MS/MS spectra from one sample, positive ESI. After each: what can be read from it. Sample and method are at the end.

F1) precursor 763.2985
134.0962 179 C9H12N+
234.0784 39
249.0654 454 C15H9N2O2+
250.0694 55
382.1541 999 C24H20N3O2+
383.1571 163
ID: The ion is C48H39N6O4+. Likely class: Pyrimidodiazepines. Retention 5.4 min.

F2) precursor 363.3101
57.0701 337 C4H9+
62.0602 81
71.0854 273 C5H11+
81.0697 98 C6H9+
85.1010 193 C6H13+
89.0595 999
102.0912 375
123.1166 164 C9H15+
133.0857 331
195.1224 205 C8H19O5+
283.2625 127 C18H35O2+ (loss of C2H8O3)
304.2628 199
340.3204 116
363.3057 134 C20H43O5+ (precursor)
ID: The ion is C20H43O5+. Likely class: Organooxygen compounds. Retention 7.4 min.

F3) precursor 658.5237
107.0854 635 C8H11+
135.0802 586 C9H11O+
161.0959 226 C11H13O+
201.1271 636 C14H17O+
209.1322 353 C16H17+
227.1429 240 C16H19O+
245.1532 401 C16H21O2+
266.2474 235 C17H32NO+
498.4663 588 C34H60NO+
516.4767 599 C34H62NO2+
544.4719 999 C35H62NO3+
562.4816 905 C35H64NO4+ (loss of C2H8O4)
580.4922 304 C35H66NO5+ (loss of C2H6O3)
640.5128 258 C37H70NO7+ (loss of H2O)
ID: Ion C37H72NO8+, likely [M+H]+ of C37H71NO8; structure open. Retention 6.6 min.

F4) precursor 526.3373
81.0697 325 C6H9+
95.0853 335 C7H11+
96.0442 602 C5H6NO+
108.0442 240 C6H6NO+
121.0282 282 C7H5O2+
138.0548 283 C7H8NO2+
190.0496 280 C10H8NO3+
328.2625 238 C22H34NO+
370.2731 283
374.2680 315 C23H36NO3+
392.2786 423 C23H38NO4+
416.2786 778 C25H38NO4+
508.3259 999 C28H46NO7+ (loss of H2O)
526.3365 849 C28H48NO8+ (precursor)
ID: The ion is C28H48NO8+. Retention 5.9 min.

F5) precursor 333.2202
145.1009 105 C11H13+
201.1271 177 C14H17O+
221.1321 72 C17H17+
232.1241 56
239.1426 70 C17H19O+ (loss of C7H10)
247.1476 716 C19H19+ (loss of C5H10O)
248.1517 105
261.1633 86 C20H21+ (loss of C4H8O)
263.1431 64 C19H19O+ (loss of C5H10)
263.1790 234 C20H23+ (loss of C4H6O)
275.1787 78 C21H23+ (loss of C3H6O)
300.1864 53
315.2103 140 C24H27+ (loss of H2O)
333.2209 999 C24H29O+ (precursor)
ID: Ion formula probably C24H29O+. Retention 6.1 min.

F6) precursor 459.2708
57.0701 50 C4H9+
69.0699 167 C5H9+
71.0855 46 C5H11+
81.0698 64 C6H9+
83.0854 73 C6H11+
89.0595 94
95.0855 67 C7H11+
121.0646 67 C8H9O+
133.0856 53
315.1806 52 C16H27O6+
315.2310 44 C21H31O2+
399.2497 701 C23H36NaO4+ (loss of C2H4O2)
400.2530 115
459.2698 999 C25H40NaO6+ (precursor)
ID: Ion C25H40NaO6+, likely [M+Na]+ of C25H40O6; structure open. Retention 7.3 min.

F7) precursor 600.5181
67.0542 124 C5H7+
81.0697 176 C6H9+
95.0854 174 C7H11+
250.2524 218 C17H32N+
268.2630 508 C17H34NO+
500.4815 540 C34H62NO+
518.4922 958 C34H64NO2+ (loss of CH6O4)
519.4954 209
546.4873 659 C35H64NO3+ (loss of 3 H2O)
547.4905 152
564.4969 999 C35H66NO4+ (loss of 2 H2O)
565.5003 244
582.5077 375 C35H68NO5+ (loss of H2O)
600.5179 308 C35H70NO6+ (precursor)
ID: Ion C35H70NO6+, likely [M+H]+ of C35H69NO6; structure open. Retention 7.3 min.

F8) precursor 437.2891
57.0701 73 C4H9+
69.0699 136 C5H9+
81.0698 100 C6H9+
83.0854 84 C6H11+
85.0283 361 C4H5O2+
89.0595 61
95.0854 114 C7H11+
109.1011 64 C8H13+
139.0387 999 C7H7O3+
167.0336 62 C8H7O4+
195.0650 82 C10H11O4+
359.2570 106 C23H35O3+ (loss of C2H6O3)
377.2677 803 C23H37O4+ (loss of C2H4O2)
378.2708 104
ID: Ion C25H41O6+, likely [M+H]+ of C25H40O6; structure open. Retention 7.3 min.

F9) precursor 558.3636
95.0854 217 C7H11+
168.0652 999 C8H10NO3+
228.0862 350 C10H14NO5+
243.1099 267 C11H17NO5+•
270.0968 240 C12H16NO6+
302.1229 310 C13H20NO7+
406.2941 594 C24H40NO4+
424.3047 812 C24H42NO5+
466.3153 257 C26H44NO6+ (loss of C3H8O3)
480.3310 344 C27H46NO6+ (loss of C2H6O3)
498.3415 345 C27H48NO7+ (loss of C2H4O2)
522.3412 426 C29H48NO7+ (loss of 2 H2O)
540.3508 793 C29H50NO8+ (loss of H2O)
558.3622 644 C29H52NO9+ (precursor)
ID: The ion is C29H52NO9+. Retention 6.3 min.

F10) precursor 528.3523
95.0489 185 C6H7O+
137.0595 120 C8H9O2+
142.0496 164 C6H8NO3+
208.0964 161 C11H14NO3+
212.0912 421 C10H14NO4+
230.1017 649 C10H16NO5+
446.3251 337 C27H44NO4+ (loss of CH6O4)
450.3267 150
464.3355 121 C27H46NO5+ (loss of CH2O2 + H2O)
468.3314 383 C26H46NO6+ (loss of C2H4O2)
474.3202 160 C28H44NO5+ (loss of 3 H2O)
492.3308 451 C28H46NO6+ (loss of 2 H2O)
510.3412 999 C28H48NO7+ (loss of H2O)
511.3447 179
ID: The ion is C28H50NO8+. Retention 6.2 min.

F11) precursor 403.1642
81.0698 41 C6H9+
83.0490 74 C5H7O+
95.0854 47 C7H11+
105.0333 999 C7H5O+
106.0366 46
107.0853 35
121.1010 35
133.1010 34
238.1222 619 C16H16NO+
239.1247 61
266.1171 215 C17H16NO2+
ID: Ion C24H23N2O4+, likely [M+H]+ of C24H22N2O4; structure open. Retention 5.9 min.

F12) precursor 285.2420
57.0701 148 C4H9+
67.0542 266 C5H7+
69.0699 281 C5H9+
81.0698 598 C6H9+
83.0854 385 C6H11+
95.0854 999 C7H11+
97.1011 240 C7H13+
109.1010 592 C8H13+
111.1167 114 C8H15+
123.1166 318 C9H15+
137.1323 186 C10H17+
151.1479 114 C11H19+
221.2261 261
239.2366 164
ID: Level 3: related to FA 18:2;O, with -C (-12.0000 Da). Ion C17H33O3+, neutral C17H32O3. Treat the relationship as a lead only. Retention 6.0 min.

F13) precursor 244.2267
57.0701 80 C4H9+
62.0602 999 C2H8NO+
71.0855 64 C5H11+
85.1011 45 C6H13+
95.0854 68 C7H11+
157.1009 298
158.1043 108
161.0958 52
201.1270 89
209.1322 49
226.1305 48
227.2001 132 C14H27O2+ (loss of NH3)
229.1006 68
244.2271 170 C14H30NO2+ (precursor)
ID: N-acylethanolamine; NAE 12:0; C14H29NO2; [M+H]+. Retention 5.9 min.

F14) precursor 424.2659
69.0699 121 C5H9+
71.0855 66 C5H11+
81.0698 91 C6H9+
83.0854 76 C6H11+
95.0853 84 C7H11+
107.0854 59 C8H11+
109.1010 51 C8H13+
173.0958 69 C12H13O+
336.2504 70 C18H35NNaO3+ (loss of C3H4O3)
350.2658 56 C19H37NNaO3+ (loss of C2H2O3)
362.2653 102 C20H37NNaO3+ (loss of CH2O3)
364.2449 266 C19H35NNaO4+ (loss of C2H4O2)
396.2708 150 C20H39NNaO5+ (loss of CO)
424.2646 999 C21H39NNaO6+ (precursor)
ID: Ion C21H39NNaO6+, likely [M+Na]+ of C21H39NO6; structure open. Retention 6.4 min.

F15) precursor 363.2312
91.0540 52 C7H7+
93.0697 602 C7H9+
121.0646 999 C8H9O+
122.0679 46
145.1009 38
157.1009 426 C12H13+
159.1165 117 C12H15+
183.1165 111 C14H15+
241.1582 41 C17H21O+
243.1738 129 C17H23O+
249.1633 65 C19H21+
277.1581 176 C20H21O+ (loss of C5H10O)
335.2362 37
363.2310 297 C25H31O2+ (precursor)
ID: Ion formula probably C25H31O2+. Retention 5.6 min.

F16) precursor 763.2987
134.0963 134 C9H12N+
249.0654 316 C15H9N2O2+
250.0694 32
323.1170 51 C22H15N2O+
351.1119 60 C23H15N2O2+
382.1541 999 C24H20N3O2+
383.1572 165
ID: The ion is C48H39N6O4+. Likely class: Pyrimidodiazepines. Retention 5.8 min.

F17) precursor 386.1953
220.0599 180 C11H10NO4+
232.0600 633 C12H10NO4+
246.0756 335 C13H12NO4+
258.0756 122 C14H12NO4+
260.0912 116 C14H14NO4+
264.0497 547
276.0861 126 C14H14NO5+
288.0862 112 C15H14NO5+ (loss of C7H14)
298.1066 234 C17H16NO4+ (loss of C5H12O)
312.1222 321 C18H18NO4+ (loss of C4H10O)
314.1381 106 C18H20NO4+ (loss of C4H8O)
368.1846 999 C22H26NO4+ (loss of H2O)
369.1879 153
386.1953 207 C22H28NO5+ (precursor)
ID: Ion C22H28NO5+, likely [M+H]+ of C22H27NO5; structure open. Retention 6.1 min.
Possible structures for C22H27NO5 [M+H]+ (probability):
  CC=C(C)CC(C)CC(C)C(=O)c1c(O)c(-c2ccc(O)cc2)cn(O)c1=O (in silico), p=10%
  other, p=90%

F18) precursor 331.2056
247.1479 81 C19H19+ (loss of C5H8O)
259.1479 312 C20H19+ (loss of C4H8O)
260.1526 55
261.1635 235 C20H21+ (loss of C4H6O)
273.1632 116 C21H21+ (loss of C3H6O)
275.1788 62 C21H23+ (loss of C3H4O)
283.1478 90 C22H19+ (loss of C2H8O)
287.1790 70 C22H23+ (loss of C2H4O)
288.1866 135 C22H24+•
298.1712 195 C23H22+•
303.2101 187 C23H27+ (loss of CO)
313.1943 277 C24H25+ (loss of H2O)
316.1816 212 C23H24O+•
331.2049 999 C24H27O+ (precursor)
ID: Ion formula probably C24H27O+. Retention 6.7 min.

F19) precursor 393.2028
117.0545 44 C5H9O3+
134.0963 60
149.0231 99 C8H5O3+
150.0264 65
255.1376 173 C17H19O2+
271.1488 45
287.1787 53 C22H23+
297.1621 43
315.1732 40 C23H23O+ (loss of H7NaO3)
325.1537 60
329.1891 56
347.1992 48
375.1949 63
393.2035 999 C23H30NaO4+ (precursor)
ID: The ion is C23H30NaO4+. Another ion of the same compound would help confirm this. Retention 5.6 min.

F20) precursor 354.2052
81.0697 19 C6H9+
95.0853 20 C7H11+
97.1011 22 C7H13+
107.0853 13 C8H11+
121.0645 18 C8H9O+
121.1010 13
216.0652 225 C12H10NO3+
217.0688 13
230.0807 58 C13H12NO3+
244.0965 21 C14H14NO3+
258.1119 85 C15H16NO3+ (loss of C7H12)
284.1276 55 C17H18NO3+ (loss of C5H10)
314.2684 26
354.2054 999 C22H28NO3+ (precursor)
ID: The ion is C22H28NO3+. Retention 5.6 min.

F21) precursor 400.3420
86.0963 45 C5H12N+
95.0853 31
336.3253 999 C22H42NO+ (loss of CH2O2 + H2O)
337.3287 151
354.3357 43 C22H44NO2+ (loss of CH2O2)
382.3307 485 C23H44NO3+ (loss of H2O)
383.3338 72
400.3407 72 C23H46NO4+ (precursor)
ID: The ion is C23H46NO4+. Likely class: Carboxylic acids and derivatives. Retention 5.6 min.

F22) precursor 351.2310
57.0337 62 C3H5O+
201.1270 100 C14H17O+
207.1164 212 C16H15+
208.1240 169 C16H16+•
221.1320 119 C17H17+
223.1476 280 C17H19+
232.1241 85
235.1476 74 C18H19+
247.1476 349 C19H19+
265.1581 999 C19H21O+ (loss of C5H10O)
266.1616 119
293.1893 59 C21H25O+ (loss of C3H6O)
333.2203 114 C24H29O+ (loss of H2O)
351.2309 290 C24H31O2+ (precursor)
ID: The ion is C24H31O2+. Retention 6.1 min.

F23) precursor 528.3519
88.0392 149 C3H6NO2+
100.0755 167 C5H10NO+
140.0703 179 C7H10NO2+
156.0652 138 C7H10NO3+
158.0809 541 C7H12NO3+
314.2680 178 C18H36NO3+
326.2681 190 C19H36NO3+
332.2949 217 C22H38NO+
350.3044 535 C22H40NO2+
378.2994 449 C23H40NO3+
396.3098 999 C23H42NO4+
414.3204 171 C23H44NO5+
510.3416 291 C28H48NO7+ (loss of H2O)
528.3524 722 C28H50NO8+ (precursor)
ID: The ion is C28H50NO8+. Likely class: Carboxylic acids and derivatives. Retention 5.5 min.

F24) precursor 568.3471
81.0698 249 C6H9+
95.0854 279 C7H11+
96.0443 593 C5H6NO+
121.0283 337 C7H5O2+
121.1010 200
138.0548 246 C7H8NO2+
190.0497 291 C10H8NO3+
328.2627 207 C22H34NO+
370.2732 300 C24H36NO2+
374.2682 330 C23H36NO3+
392.2790 343 C23H38NO4+
416.2787 851 C25H38NO4+
508.3263 999 C28H46NO7+ (loss of C2H4O2)
568.3480 564 C30H50NO9+ (precursor)
ID: The ion is C30H50NO9+. Retention 6.8 min.

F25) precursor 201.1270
117.0696 22 C9H9+ (loss of C5H8O)
119.0853 25 C9H11+ (loss of C5H6O)
131.0853 124 C10H11+ (loss of C4H6O)
143.0852 44 C11H11+ (loss of C3H6O)
144.0933 26
145.1009 127 C11H13+ (loss of C3H4O)
157.1009 27 C12H13+ (loss of C2H4O)
158.1087 70 C12H14+•
159.0802 23 C11H11O+ (loss of C3H6)
159.1165 75 C12H15+ (loss of C2H2O)
168.0930 31 C13H12+•
173.1322 298 C13H17+ (loss of CO)
183.1165 146 C14H15+ (loss of H2O)
201.1270 999 C14H17O+ (precursor)
ID: The ion is C14H17O+. Retention 6.1 min.

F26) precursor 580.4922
81.0698 64 C6H9+
85.1010 51 C6H13+
95.0854 74 C7H11+
113.0959 59 C7H13O+
121.1010 52
266.2475 65 C17H32NO+
268.2631 118 C17H34NO+
284.2578 99 C17H34NO2+
516.4766 542 C34H62NO2+ (loss of CH2O2 + H2O)
517.4802 107
534.4874 252 C34H64NO3+ (loss of CH2O2)
562.4815 999 C35H64NO4+ (loss of H2O)
563.4849 187
580.4916 96 C35H66NO5+ (precursor)
ID: The ion is C35H66NO5+. Retention 7.5 min.

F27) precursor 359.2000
259.1475 114 C20H19+
261.1632 139 C20H21+ (loss of C5H6O2)
287.1425 139 C21H19O+ (loss of C4H8O)
289.1583 149 C21H21O+ (loss of C4H6O)
298.1707 115 C23H22+•
299.1773 109
301.1580 101 C22H21O+ (loss of C3H6O)
313.1943 159 C24H25+ (loss of CH2O2)
317.1881 93
326.1657 98 C24H22O+•
331.2049 227 C24H27O+ (loss of CO)
341.1891 381 C25H25O+ (loss of H2O)
344.1762 87 C24H24O2+•
359.1996 999 C25H27O2+ (precursor)
ID: Ion formula probably C25H27O2+. Retention 5.9 min.

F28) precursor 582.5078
69.0699 43 C5H9+
81.0697 75 C6H9+
95.0854 85 C7H11+
121.1009 51
250.2525 89 C17H32N+
268.2629 197 C17H34NO+
278.2472 67 C18H32NO+
324.2525 47 C19H34NO3+
500.4816 367 C34H62NO+ (loss of CH6O4)
501.4846 61
518.4923 49 C34H64NO2+ (loss of CH2O2 + H2O)
546.4873 999 C35H64NO3+ (loss of 2 H2O)
547.4904 177
564.4968 101 C35H66NO4+ (loss of H2O)
ID: The ion is C35H68NO5+. Retention 7.4 min.

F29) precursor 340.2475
69.0699 999 C5H9+
74.0235 983 C2H4NO2+
81.0698 836 C6H9+
83.0854 742 C6H11+
93.0698 659 C7H9+
95.0854 983 C7H11+
97.1011 563 C7H13+
107.0854 659 C8H11+
109.1010 582 C8H13+
114.0549 481 C5H8NO2+
121.1010 759
135.1166 687 C10H15+
149.1323 610 C11H17+
250.2523 593 C17H32N+ (loss of C2H2O4)
ID: The ion is C19H34NO4+. Retention 6.0 min.

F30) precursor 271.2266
57.0701 257 C4H9+
69.0699 383 C5H9+
81.0698 305 C6H9+
83.0854 340 C6H11+
85.1011 784 C6H13+
95.0854 456 C7H11+
97.1011 406 C7H13+
107.0854 203 C8H11+
109.1011 277 C8H13+
113.0959 999 C7H13O+
123.1166 191 C9H15+
217.1947 323 C16H25+ (loss of 3 H2O)
254.2840 199
271.2267 550 C16H31O3+ (precursor)
ID: Ion C16H31O3+, likely [M+H]+ of C16H30O3; structure open. Retention 6.6 min.

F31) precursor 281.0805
67.0542 60 C5H7+
69.0335 83 C4H5O+
81.0698 81 C6H9+
88.0214 328 C3H6NS+
93.0698 44 C7H9+
95.0854 82 C7H11+
107.0854 115 C8H11+
116.0526 999 C5H10NS+
133.0645 46 C9H9O+
135.0802 234 C9H11O+
148.0247 270 C5H10NS2+
161.0595 55
179.0701 52
208.0964 50
ID: Ion C10H21N2OS3+, likely [M+H]+ of C10H20N2OS3; structure open. Retention 5.8 min.
Possible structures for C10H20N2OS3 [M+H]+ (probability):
  S-(diethylcarbamothioylsulfanyl) N,N-diethylcarbamothioate, CCN(CC)C(=O)SSC(=S)N(CC)CC, p=47%
  other, p=53%

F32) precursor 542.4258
57.0701 258 C4H9+
71.0855 229 C5H11+
73.0647 83 C4H9O+
85.1011 234 C6H13+
87.0440 57 C4H7O2+
89.0596 999 C4H9O2+
117.0908 52 C6H13O2+
130.0862 64
133.0858 576 C6H13O3+
177.1119 235 C8H17O4+
243.2316 88 C15H31O2+
287.2582 56 C17H35O3+
371.2265 72 C16H35O9+
525.3991 134 C27H57O9+ (loss of NH3)
ID: The ion is C27H60NO9+. Likely class: Organooxygen compounds. Retention 6.9 min.

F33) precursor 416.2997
74.0235 199 C2H4NO2+
81.0697 206 C6H9+
89.0595 192
95.0854 262 C7H11+
151.0961 182 C6H15O4+
233.2258 259 C17H29+
250.2524 882 C17H32N+
268.2629 999 C17H34NO+
296.2577 545 C18H34NO2+
310.2735 406 C19H36NO2+
314.2682 821 C18H36NO3+
320.2570 184 C20H34NO2+ (loss of C2H8O4)
338.2681 852 C20H36NO3+ (loss of C2H6O3)
356.2787 781 C20H38NO4+ (loss of C2H4O2)
ID: Ion C22H42NO6+, likely [M+H]+ of C22H41NO6; structure open. Retention 6.5 min.

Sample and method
Organism or sample type: Alternaria
Instrument: Q Exactive
Preparation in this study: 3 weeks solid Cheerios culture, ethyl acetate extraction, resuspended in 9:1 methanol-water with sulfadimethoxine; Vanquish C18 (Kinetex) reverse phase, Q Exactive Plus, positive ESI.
Extract: ethyl acetate
Time: 3 weeks
Method: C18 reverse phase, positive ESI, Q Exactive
Material: fungal culture extract
Study: Chemical and Genetic Fungal Diversity
